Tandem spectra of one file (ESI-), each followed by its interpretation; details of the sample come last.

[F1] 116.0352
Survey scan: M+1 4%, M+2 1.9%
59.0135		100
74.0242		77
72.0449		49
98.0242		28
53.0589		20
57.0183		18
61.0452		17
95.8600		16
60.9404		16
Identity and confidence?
C4H6NO3-; most likely C4H7NO3 as [M-H]-. No structure assigned. Eluted at 2.8 min. CE 35.
Peak assignments: 59.0135 C2H3O2- (loss of C2H3NO) | 72.0449 C3H6NO- (loss of CO2) | 74.0242 C2H4NO2- (loss of C2H2O) | 98.0242 C4H4NO2- (loss of H2O)

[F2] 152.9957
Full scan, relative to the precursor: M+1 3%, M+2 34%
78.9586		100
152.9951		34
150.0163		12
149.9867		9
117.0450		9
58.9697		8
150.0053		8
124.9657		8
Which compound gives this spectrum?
The ion is C3H6O5P-. Eluted at 2.8 min. CE 35.
Peak assignments: 78.9586 O3P- (loss of C3H6O2) | 152.9951 C3H6O5P- precursor

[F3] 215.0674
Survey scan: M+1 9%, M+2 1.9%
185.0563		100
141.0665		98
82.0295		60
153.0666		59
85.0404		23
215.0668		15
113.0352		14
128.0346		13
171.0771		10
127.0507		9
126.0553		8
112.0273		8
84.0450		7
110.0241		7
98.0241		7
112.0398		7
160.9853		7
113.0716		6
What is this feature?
The ion is C8H11N2O5-. Likely class: Carboxylic acids and derivatives. Eluted at 2.8 min. CE 35.
Peak assignments: 82.0295 C4H4NO- | 84.0450 C4H6NO- | 85.0404 C3H5N2O- | 98.0241 C4H4NO2- | 110.0241 C5H4NO2- | 112.0398 C5H6NO2- | 113.0352 C4H5N2O2- | 113.0716 C5H9N2O- | 126.0553 C6H8NO2- (loss of C2H3NO3) | 127.0507 C5H7N2O2- (loss of C3H4O3) | 128.0346 C5H6NO3- (loss of C3H5NO2) | 141.0665 C6H9N2O2- (loss of C2H2O3) | 153.0666 C7H9N2O2- (loss of CH2O3) | 171.0771 C7H11N2O3- (loss of CO2) | 185.0563 C7H9N2O4- (loss of CH2O) | 215.0668 C8H11N2O5- precursor

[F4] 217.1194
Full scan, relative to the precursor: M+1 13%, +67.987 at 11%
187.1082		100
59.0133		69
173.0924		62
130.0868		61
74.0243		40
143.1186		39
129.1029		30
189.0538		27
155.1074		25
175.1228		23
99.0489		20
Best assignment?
C9H17N2O4-; most likely C9H18N2O4 as [M-H]-. No structure assigned. Likely class: Carboxylic acids and derivatives. Eluted at 2.8 min. CE 35.
Structure candidates for C9H18N2O4 [M-H]-, most likely first: Serylleucine, CC(C)CC(NC(=O)C(N)CO)C(=O)O, p=0.23 | Ser-Ile, CCC(C)C(NC(=O)C(N)CO)C(=O)O, p=0.06 | not listed, p=0.71
Peak assignments: 59.0133 C2H3O2- | 74.0243 C2H4NO2- | 129.1029 C6H13N2O- (loss of C3H4O3) | 130.0868 C6H12NO2- (loss of C3H5NO2) | 143.1186 C7H15N2O- (loss of C2H2O3) | 173.0924 C7H13N2O3- (loss of C2H4O) | 187.1082 C8H15N2O3- (loss of CH2O)

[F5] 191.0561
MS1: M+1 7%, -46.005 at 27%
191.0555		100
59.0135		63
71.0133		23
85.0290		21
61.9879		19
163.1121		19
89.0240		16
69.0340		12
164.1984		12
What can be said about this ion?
The ion is C7H11O6-. Eluted at 2.9 min. CE 35.
Peak assignments: 59.0135 C2H3O2- | 69.0340 C4H5O- | 71.0133 C3H3O2- | 85.0290 C4H5O2- | 89.0240 C3H5O3- | 191.0555 C7H11O6- precursor

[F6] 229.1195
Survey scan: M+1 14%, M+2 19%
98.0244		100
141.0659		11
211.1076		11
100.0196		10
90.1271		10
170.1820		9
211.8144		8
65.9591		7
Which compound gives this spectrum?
C10H17N2O4-; most likely C10H18N2O4 as [M-H]-. No structure assigned. Eluted at 2.9 min. CE 35.
Structure candidates for C10H18N2O4 [M-H]-, most likely first: CC(=O)NCCCCNC(=O)CCC(=O)O (in silico), p=0.07 | 4-[2-(2-methylpropanoylamino)ethylamino]-4-oxobutanoic acid, CC(C)C(=O)NCCNC(=O)CCC(=O)O, p=0.06 | 4-[2-(butanoylamino)ethylamino]-4-oxobutanoic acid, CCCC(=O)NCCNC(=O)CCC(=O)O, p=0.05 | not listed, p=0.82
Peak assignments: 98.0244 C4H4NO2- | 141.0659 C6H9N2O2- (loss of C4H8O2) | 211.1076 C10H15N2O3- (loss of H2O)

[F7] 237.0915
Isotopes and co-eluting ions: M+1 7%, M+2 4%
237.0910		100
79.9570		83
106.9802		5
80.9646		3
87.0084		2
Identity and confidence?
Neutral formula C8H18N2O4S ([M-H]-); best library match 4-(2-Hydroxyethyl)-1-piperazineethanesulfonic acid, SMILES O=S(=O)(O)CCN1CCN(CCO)CC1. (Diazinanes). Eluted at 2.9 min. CE 35.
Peak assignments: 80.9646 HO3S- | 106.9802 C2H3O3S- | 237.0910 C8H17N2O4S- precursor

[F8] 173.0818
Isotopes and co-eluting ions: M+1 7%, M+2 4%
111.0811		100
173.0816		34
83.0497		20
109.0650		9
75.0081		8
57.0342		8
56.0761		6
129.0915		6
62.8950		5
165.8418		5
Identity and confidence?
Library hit: Suberic acid; C8H14O4; [M-H]-; OC(=O)CCCCCCC(=O)O. (Lipids and lipid-like molecules / Fatty Acyls). Eluted at 2.9 min. CE 35.
Peak assignments: 57.0342 C3H5O- | 83.0497 C5H7O- (loss of C3H6O3) | 109.0650 C7H9O- (loss of CH2O2 + H2O) | 111.0811 C7H11O- (loss of CH2O3) | 129.0915 C7H13O2- (loss of CO2) | 173.0816 C8H13O4- precursor

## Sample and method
Source: Vibrio cholerae
Acquired on: Thermo Fusion Orbitrap
Sample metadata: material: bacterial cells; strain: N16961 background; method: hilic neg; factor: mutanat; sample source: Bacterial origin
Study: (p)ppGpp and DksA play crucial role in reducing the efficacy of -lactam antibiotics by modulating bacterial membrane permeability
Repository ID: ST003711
